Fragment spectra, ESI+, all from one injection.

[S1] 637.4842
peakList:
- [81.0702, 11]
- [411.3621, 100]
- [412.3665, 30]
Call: No confident match or formula. Eluted at 382 s.

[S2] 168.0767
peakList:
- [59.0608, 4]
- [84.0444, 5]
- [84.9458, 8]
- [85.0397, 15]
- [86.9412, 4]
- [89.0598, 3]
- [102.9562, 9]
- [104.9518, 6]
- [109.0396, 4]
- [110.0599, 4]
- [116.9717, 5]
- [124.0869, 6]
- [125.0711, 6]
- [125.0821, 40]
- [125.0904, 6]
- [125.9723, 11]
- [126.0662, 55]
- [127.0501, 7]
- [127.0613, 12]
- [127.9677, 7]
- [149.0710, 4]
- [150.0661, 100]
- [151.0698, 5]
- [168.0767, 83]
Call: C7H10N3O2+; most likely C7H9N3O2 as [M+H]+. No structure assigned. Estimated probability 0.94. Eluted at 366 s.
Chance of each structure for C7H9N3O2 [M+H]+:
N-(6-methoxypyrimidin-4-yl)acetamide, COc1cc(NC(C)=O)ncn1, p=6%
CC(=O)c1c(N)nc(C)[nH]c1=O (in silico), p=4%
N-(2-methyl-6-oxo-1H-pyrimidin-4-yl)acetamide, CC(=O)Nc1cc(=O)[nH]c(C)n1 (in silico), p=3%
something else, p=87%
Assigned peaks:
168.0767 C7H10N3O2+ precursor
150.0661 C7H8N3O+
127.0501 C5H7N2O2+
126.0662 C5H8N3O+
125.0711 C6H9N2O+
124.0869 C6H10N3+
110.0599 C6H8NO+
85.0397 C3H5N2O+
84.0444 C4H6NO+
59.0608 C2H7N2+

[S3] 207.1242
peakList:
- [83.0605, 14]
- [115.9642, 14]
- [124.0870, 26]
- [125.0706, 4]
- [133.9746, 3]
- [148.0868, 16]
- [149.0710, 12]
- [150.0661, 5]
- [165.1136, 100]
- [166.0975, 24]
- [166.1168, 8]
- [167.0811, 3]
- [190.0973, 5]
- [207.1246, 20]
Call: C10H15N4O+; most likely C10H14N4O as [M+H]+. No structure assigned. Estimated probability 0.78. Eluted at 391 s.
Assigned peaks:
207.1246 C10H15N4O+ precursor
190.0973 C10H12N3O+
166.0975 C8H12N3O+
165.1136 C8H13N4+
150.0661 C7H8N3O+
149.0710 C8H9N2O+
148.0868 C8H10N3+
124.0870 C6H10N3+
83.0605 C4H7N2+

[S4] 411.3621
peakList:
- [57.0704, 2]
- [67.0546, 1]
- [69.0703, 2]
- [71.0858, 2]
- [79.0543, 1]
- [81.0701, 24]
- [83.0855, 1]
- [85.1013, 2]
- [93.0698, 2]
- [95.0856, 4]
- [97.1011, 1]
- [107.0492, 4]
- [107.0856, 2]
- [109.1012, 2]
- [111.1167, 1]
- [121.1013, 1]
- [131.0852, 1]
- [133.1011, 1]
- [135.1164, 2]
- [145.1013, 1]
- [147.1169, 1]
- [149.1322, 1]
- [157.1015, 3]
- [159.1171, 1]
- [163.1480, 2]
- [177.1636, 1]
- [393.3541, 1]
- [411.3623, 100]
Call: The ion is C29H47O+. Class: Steroids and steroid derivatives. Estimated probability 1.00. Eluted at 374 s.
Assigned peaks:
411.3623 C29H47O+ precursor
163.1480 C12H19+
159.1171 C12H15+
157.1015 C12H13+
149.1322 C11H17+
145.1013 C11H13+
135.1164 C10H15+
133.1011 C10H13+
109.1012 C8H13+
107.0856 C8H11+
107.0492 C7H7O+
97.1011 C7H13+
95.0856 C7H11+
93.0698 C7H9+
85.1013 C6H13+
83.0855 C6H11+
81.0701 C6H9+
79.0543 C6H7+
71.0858 C5H11+
69.0703 C5H9+
67.0546 C5H7+
57.0704 C4H9+

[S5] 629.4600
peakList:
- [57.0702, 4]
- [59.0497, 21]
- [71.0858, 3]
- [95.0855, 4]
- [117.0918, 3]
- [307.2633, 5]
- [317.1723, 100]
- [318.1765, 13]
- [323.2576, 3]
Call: Unknown. Eluted at 389 s.

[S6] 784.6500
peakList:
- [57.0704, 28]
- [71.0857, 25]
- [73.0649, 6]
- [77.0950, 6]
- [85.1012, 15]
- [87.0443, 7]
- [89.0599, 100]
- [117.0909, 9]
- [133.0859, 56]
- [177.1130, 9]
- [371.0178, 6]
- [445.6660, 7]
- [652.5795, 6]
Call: C42H90NO11+; most likely C42H86O11 as [M+NH4]+. No structure assigned. Estimated probability 0.91. Eluted at 397 s.
Chance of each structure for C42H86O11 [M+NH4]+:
CCCCCCCCCCCCCCCCCCCCCCOCCOCCOCCOCCOCCOCCOCCOCCOCCOCCO, p=43%
CCCCCCCCCCCCCCCCCCCCOCC(C)OCC(C)OCCOCCOCCOCCOCCOCCOCCOCCO (in silico), p=3%
something else, p=54%
Assigned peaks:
117.0909 C6H13O2+
87.0443 C4H7O2+
85.1012 C6H13+
73.0649 C4H9O+
71.0857 C5H11+
57.0704 C4H9+

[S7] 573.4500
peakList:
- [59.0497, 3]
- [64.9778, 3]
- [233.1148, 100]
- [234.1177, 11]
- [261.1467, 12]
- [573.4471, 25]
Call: No confident match or formula. Eluted at 395 s.

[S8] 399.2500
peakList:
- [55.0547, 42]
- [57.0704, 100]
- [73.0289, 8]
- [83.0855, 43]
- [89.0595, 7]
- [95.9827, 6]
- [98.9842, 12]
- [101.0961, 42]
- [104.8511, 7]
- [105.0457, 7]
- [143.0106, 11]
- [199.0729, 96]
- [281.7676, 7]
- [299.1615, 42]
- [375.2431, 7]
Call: C18H39O7P, seen as [M+H]+; assigned to Tri(butoxyethyl)phosphate, CCCCOCCOP(=O)(OCCOCCCC)OCCOCCCC. Class: Organic phosphoric acids and derivatives. Estimated probability 0.96. Eluted at 382 s.
Chance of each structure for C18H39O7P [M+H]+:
Tri(butoxyethyl)phosphate, CCCCOCCOP(=O)(OCCOCCCC)OCCOCCCC, p=96%
something else, p=4%
Assigned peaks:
299.1615 C12H28O6P+
199.0729 C6H16O5P+
143.0106 C2H8O5P+
101.0961 C6H13O+
98.9842 H4O4P+
89.0595 C4H9O2+
83.0855 C6H11+
73.0289 C3H5O2+
57.0704 C4H9+
55.0547 C4H7+

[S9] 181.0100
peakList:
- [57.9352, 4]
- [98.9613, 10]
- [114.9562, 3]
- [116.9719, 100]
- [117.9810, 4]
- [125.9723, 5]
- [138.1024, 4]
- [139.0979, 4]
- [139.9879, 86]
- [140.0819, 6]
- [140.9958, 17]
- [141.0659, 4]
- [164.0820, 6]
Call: Unknown. Eluted at 389 s.

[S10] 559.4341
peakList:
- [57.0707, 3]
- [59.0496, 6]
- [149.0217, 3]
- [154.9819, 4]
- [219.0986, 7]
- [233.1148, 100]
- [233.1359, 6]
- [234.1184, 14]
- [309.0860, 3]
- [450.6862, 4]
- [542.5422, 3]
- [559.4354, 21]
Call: Unassigned. Eluted at 385 s.

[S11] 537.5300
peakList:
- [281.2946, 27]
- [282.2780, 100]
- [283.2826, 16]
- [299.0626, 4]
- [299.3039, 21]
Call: No annotation. Eluted at 389 s.

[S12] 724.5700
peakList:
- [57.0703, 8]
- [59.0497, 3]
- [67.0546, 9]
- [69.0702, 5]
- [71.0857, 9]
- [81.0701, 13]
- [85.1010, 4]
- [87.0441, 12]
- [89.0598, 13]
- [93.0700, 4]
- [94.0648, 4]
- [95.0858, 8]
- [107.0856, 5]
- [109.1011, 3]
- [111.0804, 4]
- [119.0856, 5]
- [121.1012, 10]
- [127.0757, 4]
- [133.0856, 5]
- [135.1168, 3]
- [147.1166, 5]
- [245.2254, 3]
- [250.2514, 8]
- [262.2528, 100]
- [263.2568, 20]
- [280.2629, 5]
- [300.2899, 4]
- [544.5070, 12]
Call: Level 3: C42H77NO8 | [M+H]+ | HexCer 18:2;O2/18:1 or isomer. Eluted at 371 s.
Assigned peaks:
544.5070 C36H66NO2+
300.2899 C18H38NO2+
280.2629 C18H34NO+
262.2528 C18H32N+
250.2514 C17H32N+
245.2254 C18H29+
147.1166 C11H15+
135.1168 C10H15+
119.0856 C9H11+
109.1011 C8H13+
107.0856 C8H11+
95.0858 C7H11+
94.0648 C6H8N+
93.0700 C7H9+

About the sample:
Organism or sample type: Homo sapiens
Mass spectrometer: Q Exactive
Sample metadata: material: arm skin swab; extract: ethanol-water (9:1); method: C18 reverse phase, positive ESI, Q Exactive; time: day 8
Repository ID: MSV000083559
